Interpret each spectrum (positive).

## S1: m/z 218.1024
60.0448 (20, C2H6NO+), 71.0495 (14, C4H7O+), 72.0810 (9, C4H10N+), 84.0445 (41, C4H6NO+), 86.0965 (15, C5H12N+), 87.0440 (4, C4H7O2+), 100.0757 (12, C5H10NO+), 102.0549 (29, C4H8NO2+), 112.0759 (3), 114.0373 (15), 130.0499 (100, C5H8NO3+ loss of C4H8O2), 132.1019 (17, C6H14NO2+ loss of C3H2O3), 148.0604 (55, C5H10NO4+ loss of C4H6O), 154.0860 (8, C8H12NO2+ loss of CH2O2 + H2O), 158.0815 (3), 172.0432 (4), 172.0976 (4), 172.9525 (4), 173.1285 (12), 182.0810 (3), 200.0918 (5, C9H14NO4+ loss of H2O)
Interpretation: C9H16NO5+; most likely C9H15NO5 as [M+H]+. No structure assigned. Class: Carboxylic acids and derivatives. RT = 45 s.
Candidates for C9H15NO5 [M+H]+, with the chance of each: 2-(butanoylamino)pentanedioic acid, CCCC(=O)NC(CCC(=O)O)C(=O)O, p=42%; not listed, p=58%

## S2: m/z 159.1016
55.0183 (3), 55.9349 (8), 71.0494 (7, C4H7O+ loss of C4H8O2), 72.9373 (4), 81.0700 (9, C6H9+ loss of C2H6O3), 90.9477 (3), 95.0855 (8, C7H11+ loss of CH2O2 + H2O), 97.0648 (100, C6H9O+ loss of C2H6O2), 112.0757 (4), 113.0596 (12, C6H9O2+ loss of C2H6O), 113.9637 (11), 123.0803 (7, C8H11O+ loss of 2 H2O), 128.9507 (8), 131.9742 (7), 135.9454 (4), 141.0546 (6), 141.0909 (36, C8H13O2+ loss of H2O), 146.9614 (7), 153.9559 (3)
Interpretation: C8H15O3+; most likely C8H14O3 as [M+H]+. No structure assigned. RT = 45 s

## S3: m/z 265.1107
55.0547 (5, C4H7+), 81.0449 (4), 86.0965 (4), 101.0598 (8), 122.0713 (100, C6H8N3+), 144.0478 (24, C6H10NOS+), 165.1024 (21, C9H13N2O+), 166.0863 (3)
Interpretation: Composition C12H17N4OS+; not identified further. RT = 45 s

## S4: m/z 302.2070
70.0654 (4, C4H8N+), 72.0810 (53, C4H10N+), 84.0809 (7, C5H10N+), 86.0965 (100, C5H12N+), 102.0914 (19, C5H12NO+), 116.0705 (10, C5H10NO2+), 123.1166 (5, C9H15+), 129.1022 (4), 132.1019 (3), 159.1133 (5, C7H15N2O2+), 185.1648 (70, C10H21N2O+), 186.1682 (4), 203.1388 (8, C9H19N2O3+ loss of C5H9NO), 213.1598 (21, C11H21N2O2+ loss of C3H7NO2)
Interpretation: C14H28N3O4+; most likely C14H27N3O4 as [M+H]+. No structure assigned. RT = 46 s.
Candidates for C14H27N3O4 [M+H]+, with the chance of each: Ile-Val-Ala, CCC(C)C(N)C(=O)NC(C(=O)NC(C)C(=O)O)C(C)C, p=6%; Val-Ile-Ala, CCC(C)C(NC(=O)C(N)C(C)C)C(=O)NC(C)C(=O)O, p=4%; not listed, p=90%

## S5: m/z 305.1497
55.0548 (14, C4H7+), 70.0654 (24, C4H8N+), 72.0810 (22, C4H10N+), 74.0603 (6, C3H8NO+), 84.0446 (14, C4H6NO+), 84.0809 (25, C5H10N+), 86.0965 (100, C5H12N+), 87.0999 (10), 88.0393 (12, C3H6NO2+), 101.0600 (26, C5H9O2+), 101.0710 (17, C4H9N2O+), 116.0706 (6, C5H10NO2+), 127.0502 (80, C5H7N2O2+), 129.1022 (13, C6H13N2O+), 132.1019 (53, C6H14NO2+), 136.0758 (16, C8H10NO+), 143.1183 (7, C7H15N2O+), 145.0611 (18, C5H9N2O3+), 173.0551 (19, C6H9N2O4+), 180.1021 (7, C10H14NO2+), 187.0869 (18, C11H11N2O+), 191.1031 (7, C7H15N2O4+), 205.0609 (21, C10H9N2O3+), 208.0973 (11, C11H14NO3+ loss of C5H7NO), 209.1281 (23, C11H17N2O2+ loss of C5H4O2), 259.1441 (14, C15H19N2O2+ loss of CH2O2), 277.1536 (15, C15H21N2O3+ loss of CO), 305.1505 (96, C16H21N2O4+ precursor)
Interpretation: C16H21N2O4+; most likely C16H20N2O4 as [M+H]+. No structure assigned. RT = 46 s

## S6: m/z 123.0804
56.9653 (26), 67.0545 (4), 70.0128 (10), 79.0181 (100, C5H3O+ loss of C3H8), 88.0232 (74), 95.0491 (8, C6H7O+ loss of C2H4), 95.0855 (5, C7H11+ loss of CO), 97.0284 (4), 100.0243 (4), 105.0699 (12, C8H9+ loss of H2O), 123.0804 (7, C8H11O+ precursor)
Interpretation: C8H11O+; most likely C8H10O as [M+H]+. No structure assigned. RT = 48 s

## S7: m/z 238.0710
55.0547 (4), 72.0810 (7), 84.0809 (7), 86.0966 (7), 88.0394 (3), 101.0598 (7, C5H9O2+), 109.0760 (4), 120.0809 (5, C8H10N+), 129.1023 (5), 130.0863 (5), 137.1071 (6), 146.0603 (3), 147.1125 (4), 164.0706 (12, C9H10NO2+ loss of C2H2O3), 174.0550 (3), 179.1182 (4), 192.0655 (100, C10H10NO3+ loss of CH2O2), 192.1017 (52), 193.0692 (4), 201.1233 (3), 220.0952 (12), 220.1455 (4), 238.0708 (27, C11H12NO5+ precursor)
Interpretation: C11H12NO5+; most likely C11H11NO5 as [M+H]+. No structure assigned. RT = 48 s

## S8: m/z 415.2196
70.0654 (100, C4H8N+), 72.0811 (5, C4H10N+), 84.0445 (3), 84.0809 (4), 86.0968 (22, C5H12N+), 102.0548 (6, C4H8NO2+), 116.0705 (13, C5H10NO2+), 118.0864 (11, C5H12NO2+), 129.1021 (6, C6H13N2O+), 141.1026 (4), 143.1176 (4), 173.0926 (12, C7H13N2O3+), 183.1118 (3), 187.1078 (53, C8H15N2O3+), 199.0935 (4, C5H15N2O6+), 201.0872 (3), 215.1394 (95, C10H19N2O3+), 250.8550 (3)
Interpretation: C18H31N4O7+; most likely C18H30N4O7 as [M+H]+. No structure assigned. RT = 48 s

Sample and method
Organism or sample type: Homo sapiens
Acquired on: Q Exactive
Preparation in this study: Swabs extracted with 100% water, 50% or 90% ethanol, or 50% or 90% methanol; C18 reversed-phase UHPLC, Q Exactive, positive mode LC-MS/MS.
Dose: 20 mg feces
Material: feces
Method: C18 RP-UHPLC Q Exactive positive
Project: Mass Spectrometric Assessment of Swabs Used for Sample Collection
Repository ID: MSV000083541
